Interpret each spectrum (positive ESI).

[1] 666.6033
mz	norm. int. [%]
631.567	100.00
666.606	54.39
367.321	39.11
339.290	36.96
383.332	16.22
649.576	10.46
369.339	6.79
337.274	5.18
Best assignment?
Assigned ions: 631.567 C41H75O4+, 367.321 C23H43O3+, 339.290 C21H39O3+. diacylglycerol; DG 18:1_20:1; C41H76O5; [M+NH4]+. RT 8.6 min.

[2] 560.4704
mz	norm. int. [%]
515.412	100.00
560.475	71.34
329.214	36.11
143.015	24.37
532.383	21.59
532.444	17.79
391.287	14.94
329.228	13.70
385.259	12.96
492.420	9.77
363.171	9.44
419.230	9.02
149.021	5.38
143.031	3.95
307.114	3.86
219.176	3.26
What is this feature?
No confident match or formula. RT 8.7 min.

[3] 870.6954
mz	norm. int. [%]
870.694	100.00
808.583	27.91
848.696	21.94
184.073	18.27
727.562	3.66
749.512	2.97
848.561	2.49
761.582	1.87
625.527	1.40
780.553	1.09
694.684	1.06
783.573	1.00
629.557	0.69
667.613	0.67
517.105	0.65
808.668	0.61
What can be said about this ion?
Assigned ions: 727.562 C42H80O7P+, 184.073 C5H15NO4P+. phosphatidylcholine; PC 42:2; C50H96NO8P; [M+H]+. RT 8.7 min.

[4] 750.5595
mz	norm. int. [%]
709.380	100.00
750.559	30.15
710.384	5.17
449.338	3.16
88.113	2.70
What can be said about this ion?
Not annotated. RT 9.1 min.

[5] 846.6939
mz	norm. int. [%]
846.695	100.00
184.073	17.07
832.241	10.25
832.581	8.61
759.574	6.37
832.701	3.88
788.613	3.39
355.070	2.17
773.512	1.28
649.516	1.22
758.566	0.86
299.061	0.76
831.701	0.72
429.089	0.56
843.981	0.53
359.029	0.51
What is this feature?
Main product ions: 649.516 C36H74O7P+, 184.073 C5H15NO4P+. Fragments are those of a phosphatidylcholine. Mass fits PC 40:0, C48H96NO8P, as [M+H]+. RT 9.1 min.

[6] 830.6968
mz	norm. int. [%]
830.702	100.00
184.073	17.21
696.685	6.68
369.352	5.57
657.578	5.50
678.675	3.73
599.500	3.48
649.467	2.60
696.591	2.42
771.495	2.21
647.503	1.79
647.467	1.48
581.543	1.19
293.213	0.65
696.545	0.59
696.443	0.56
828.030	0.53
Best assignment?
Assigned ions: 696.685 C44H90NO4+, 369.352 C27H45+, 184.073 C5H15NO4P+. Level 3: PC O-40:1 | C48H96NO7P | [M+H]+. RT 9.1 min.

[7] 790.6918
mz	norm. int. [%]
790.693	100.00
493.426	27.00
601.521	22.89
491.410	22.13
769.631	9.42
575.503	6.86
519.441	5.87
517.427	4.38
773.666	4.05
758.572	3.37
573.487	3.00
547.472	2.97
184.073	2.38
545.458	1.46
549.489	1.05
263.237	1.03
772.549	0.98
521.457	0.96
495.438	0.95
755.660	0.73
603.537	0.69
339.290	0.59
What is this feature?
Fragment formulas: 601.521 C39H69O4+, 493.426 C31H57O4+, 491.410 C31H55O4+. Lipid: TG 46:3 (C49H88O6, [M+NH4]+). RT 9.7 min.

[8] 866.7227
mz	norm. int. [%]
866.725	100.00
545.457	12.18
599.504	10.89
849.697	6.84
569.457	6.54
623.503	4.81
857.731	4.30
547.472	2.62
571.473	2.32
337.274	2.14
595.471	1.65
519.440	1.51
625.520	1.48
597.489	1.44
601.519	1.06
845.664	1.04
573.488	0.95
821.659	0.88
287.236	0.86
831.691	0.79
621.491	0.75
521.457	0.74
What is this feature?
Main product ions: 849.697 C55H93O6+, 599.504 C39H67O4+, 569.457 C37H61O4+, 545.457 C35H61O4+. triacylglycerol; TG 52:7; C55H92O6; [M+NH4]+. RT 9.8 min.

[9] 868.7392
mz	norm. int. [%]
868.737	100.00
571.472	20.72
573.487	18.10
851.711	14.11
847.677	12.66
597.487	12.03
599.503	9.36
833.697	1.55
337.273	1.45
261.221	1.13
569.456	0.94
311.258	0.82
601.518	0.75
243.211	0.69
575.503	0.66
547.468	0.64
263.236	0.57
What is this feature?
Fragment formulas: 851.711 C55H95O6+, 599.503 C39H67O4+, 597.487 C39H65O4+, 573.487 C37H65O4+, 571.472 C37H63O4+, 337.273 C21H37O3+. [M+NH4]+ of TG 52:6, C55H94O6 (rule-based lipid annotation). RT 9.9 min.

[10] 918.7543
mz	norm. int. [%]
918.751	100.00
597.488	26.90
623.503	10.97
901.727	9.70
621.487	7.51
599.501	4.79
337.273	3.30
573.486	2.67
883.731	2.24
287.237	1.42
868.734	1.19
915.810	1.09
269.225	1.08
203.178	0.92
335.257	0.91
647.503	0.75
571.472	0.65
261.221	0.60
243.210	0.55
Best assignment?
Level 3: TG 56:9 | C59H96O6 | [M+NH4]+. RT 9.9 min.

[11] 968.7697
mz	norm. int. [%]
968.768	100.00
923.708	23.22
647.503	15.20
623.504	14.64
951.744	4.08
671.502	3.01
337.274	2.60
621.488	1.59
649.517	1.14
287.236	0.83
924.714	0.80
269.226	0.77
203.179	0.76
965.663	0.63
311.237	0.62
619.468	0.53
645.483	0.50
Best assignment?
Peaks explained: 647.503 C43H67O4+, 623.504 C41H67O4+. Level 3: TG 60:12 | C63H98O6 | [M+NH4]+. RT 9.9 min.

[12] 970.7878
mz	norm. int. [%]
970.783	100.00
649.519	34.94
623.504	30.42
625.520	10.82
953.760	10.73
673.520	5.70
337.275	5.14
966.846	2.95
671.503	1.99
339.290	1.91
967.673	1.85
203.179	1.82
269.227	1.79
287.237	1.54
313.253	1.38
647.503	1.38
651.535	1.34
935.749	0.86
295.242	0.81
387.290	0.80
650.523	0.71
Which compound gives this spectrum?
Main product ions: 649.519 C43H69O4+, 625.520 C41H69O4+, 623.504 C41H67O4+. [M+NH4]+ of TG 60:11, C63H100O6 (rule-based lipid annotation). RT 10.1 min.

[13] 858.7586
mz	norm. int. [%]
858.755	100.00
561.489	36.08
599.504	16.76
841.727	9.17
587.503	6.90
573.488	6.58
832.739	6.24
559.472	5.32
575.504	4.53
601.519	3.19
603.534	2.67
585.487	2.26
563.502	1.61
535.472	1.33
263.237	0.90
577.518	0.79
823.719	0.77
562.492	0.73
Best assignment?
Main product ions: 841.727 C54H97O6+, 832.739 C52H98NO6+, 599.504 C39H67O4+, 587.503 C38H67O4+, 573.488 C37H65O4+, 561.489 C36H65O4+. [M+NH4]+ of TG 51:4, C54H96O6 (rule-based lipid annotation). RT 10.1 min.

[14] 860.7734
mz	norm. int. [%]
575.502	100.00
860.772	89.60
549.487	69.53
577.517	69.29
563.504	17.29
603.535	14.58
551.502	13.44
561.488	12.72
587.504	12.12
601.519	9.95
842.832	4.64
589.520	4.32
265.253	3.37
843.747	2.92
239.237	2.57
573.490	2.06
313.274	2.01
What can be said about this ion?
Lipid: TG 51:3 (C54H98O6, [M+NH4]+). RT 10.4 min.

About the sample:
Organism: Mus musculus
Treatment: maternal control diet plus BPA
Time: 10 months
Material: plasma
Project: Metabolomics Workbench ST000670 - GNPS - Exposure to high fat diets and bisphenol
